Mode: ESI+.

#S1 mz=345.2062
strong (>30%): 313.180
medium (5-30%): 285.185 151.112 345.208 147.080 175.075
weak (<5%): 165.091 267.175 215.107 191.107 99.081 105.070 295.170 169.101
The ion is C21H29O4+. Confidence 1.00. RT 644 s.
Peak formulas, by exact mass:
  345.208: C21H29O4+ precursor
  313.180: C20H25O3+ (loss of CH4O)
  285.185: C19H25O2+ (loss of C2H4O2)
  267.175: C19H23O+ (loss of C2H6O3)
  175.075: C11H11O2+
  165.091: C10H13O2+
  151.112: C10H15O+
  147.080: C10H11O+

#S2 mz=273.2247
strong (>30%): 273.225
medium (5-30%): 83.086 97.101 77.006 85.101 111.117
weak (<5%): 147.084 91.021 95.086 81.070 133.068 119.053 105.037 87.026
Ion C16H33OS+, likely [M+H]+ of C16H32OS; structure open. Confidence 0.90. RT 645 s.
Peak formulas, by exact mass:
  273.225: C16H33OS+ precursor
  147.084: C7H15OS+
  133.068: C6H13OS+
  119.053: C5H11OS+
  111.117: C8H15+
  105.037: C4H9OS+
  97.101: C7H13+
  95.086: C7H11+
  91.021: C3H7OS+
  87.026: C4H7S+
  85.101: C6H13+
  83.086: C6H11+
  81.070: C6H9+
  77.006: C2H5OS+

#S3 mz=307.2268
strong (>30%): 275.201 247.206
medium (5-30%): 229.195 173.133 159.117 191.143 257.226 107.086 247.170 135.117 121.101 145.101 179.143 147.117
Ion C19H31O3+, likely [M+H]+ of C19H30O3; structure open. Confidence 0.89. RT 647 s.
Peak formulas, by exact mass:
  275.201: C18H27O2+ (loss of CH4O)
  247.206: C17H27O+ (loss of C2H4O2)
  247.170: C16H23O2+ (loss of C3H8O)
  229.195: C17H25+ (loss of C2H6O3)
  191.143: C13H19O+
  179.143: C12H19O+
  173.133: C13H17+
  159.117: C12H15+
  147.117: C11H15+
  145.101: C11H13+
  135.117: C10H15+
  121.101: C9H13+
  107.086: C8H11+

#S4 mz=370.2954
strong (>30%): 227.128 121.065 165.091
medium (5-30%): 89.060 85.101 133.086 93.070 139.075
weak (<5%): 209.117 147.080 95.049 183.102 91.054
Ion C21H40NO4+, likely [M+NH4]+ of C21H36O4; structure open. Likely class: Phenol ethers. Confidence 0.99. RT 648 s.
Ranked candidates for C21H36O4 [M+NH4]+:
  CCCCCCC(C)(C)c1ccc(OCCOCCOCCO)cc1, p=29%
  other, p=71%
Peak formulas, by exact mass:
  227.128: C12H19O4+
  165.091: C10H13O2+
  147.080: C10H11O+
  139.075: C8H11O2+
  121.065: C8H9O+
  95.049: C6H7O+
  93.070: C7H9+
  85.101: C6H13+

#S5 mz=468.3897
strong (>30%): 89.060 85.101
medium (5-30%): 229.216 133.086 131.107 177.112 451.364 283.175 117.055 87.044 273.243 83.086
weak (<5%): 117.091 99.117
Ion C24H54NO7+, likely [M+NH4]+ of C24H50O7; structure open. Likely class: Organooxygen compounds. Confidence 0.98. RT 650 s.
Peak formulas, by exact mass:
  451.364: C24H51O7+ (loss of NH3)
  283.175: C12H27O7+
  229.216: C14H29O2+
  131.107: C7H15O2+
  117.091: C6H13O2+
  117.055: C5H9O3+
  99.117: C7H15+
  87.044: C4H7O2+
  85.101: C6H13+
  83.086: C6H11+

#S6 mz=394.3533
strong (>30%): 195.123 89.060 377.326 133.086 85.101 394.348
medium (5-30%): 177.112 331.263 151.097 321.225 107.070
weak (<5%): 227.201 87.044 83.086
Ion C21H48NO5+, likely [M+NH4]+ of C21H44O5; structure open. Likely class: Organooxygen compounds. Confidence 0.98. RT 653 s.
Ranked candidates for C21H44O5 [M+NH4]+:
  2-[2-[2-(2-tridecoxyethoxy)ethoxy]ethoxy]ethanol, CCCCCCCCCCCCCOCCOCCOCCOCCO, p=39%
  2-[2-[2-[2-(11-methyldodecoxy)ethoxy]ethoxy]ethoxy]ethanol, CC(C)CCCCCCCCCCOCCOCCOCCOCCO, p=11%
  CCCCCCCCCC(C)CCOCCOCCOCCOCCO (in silico), p=3%
  other, p=47%
Peak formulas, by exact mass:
  394.348: C21H48NO5+ precursor
  377.326: C21H45O5+ (loss of NH3)
  195.123: C8H19O5+
  151.097: C6H15O4+
  107.070: C4H11O3+
  85.101: C6H13+

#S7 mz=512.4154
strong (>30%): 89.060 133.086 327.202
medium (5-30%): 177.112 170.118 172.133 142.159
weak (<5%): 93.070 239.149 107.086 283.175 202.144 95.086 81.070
Ion C26H58NO8+, likely [M+NH4]+ of C26H54O8; structure open. Likely class: Organooxygen compounds. Confidence 0.92. RT 654 s.
Ranked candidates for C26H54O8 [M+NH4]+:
  Dodecylheptaglycol, CCCCCCCCCCCCOCCOCCOCCOCCOCCOCCOCCO, p=30%
  CCCCCCCCCCC(C)OCCOCCOCCOCCOCCOCCOCCO (in silico), p=5%
  other, p=65%
Peak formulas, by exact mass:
  327.202: C14H31O8+
  177.112: C8H17O4+
  172.133: C9H18NO2+
  170.118: C9H16NO2+
  133.086: C6H13O3+
  93.070: C7H9+
  89.060: C4H9O2+

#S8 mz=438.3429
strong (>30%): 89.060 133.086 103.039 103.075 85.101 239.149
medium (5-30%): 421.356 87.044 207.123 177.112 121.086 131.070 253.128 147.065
Ion C22H48NO7+, likely [M+NH4]+ of C22H44O7; structure open. Confidence 0.93. RT 655 s.
Ranked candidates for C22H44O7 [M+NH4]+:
  3,6,9,12,15-Pentaoxaheptacosanoicacid, CCCCCCCCCCCCOCCOCCOCCOCCOCC(=O)O, p=30%
  CCCCCCCCCCCCOC(=O)COCCOCCOCCOCCO (in silico), p=3%
  other, p=67%
Peak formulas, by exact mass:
  253.128: C10H21O7+
  239.149: C10H23O6+
  207.123: C9H19O5+
  177.112: C8H17O4+
  147.065: C6H11O4+
  133.086: C6H13O3+
  131.070: C6H11O3+
  121.086: C5H13O3+
  103.075: C5H11O2+
  103.039: C4H7O3+
  89.060: C4H9O2+
  87.044: C4H7O2+
  85.101: C6H13+

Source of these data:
Source given for the study: environmental samples
Acquired on: Q Exactive
Study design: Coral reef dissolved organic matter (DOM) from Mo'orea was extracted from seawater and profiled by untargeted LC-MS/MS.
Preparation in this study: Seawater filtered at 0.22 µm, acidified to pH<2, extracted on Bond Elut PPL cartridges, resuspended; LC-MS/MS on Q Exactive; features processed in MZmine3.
Material: seawater DOM (PPL extract)
Setting: coral reef, Mo'orea
Method: Q Exactive LC-MS/MS, PPL extract
Study: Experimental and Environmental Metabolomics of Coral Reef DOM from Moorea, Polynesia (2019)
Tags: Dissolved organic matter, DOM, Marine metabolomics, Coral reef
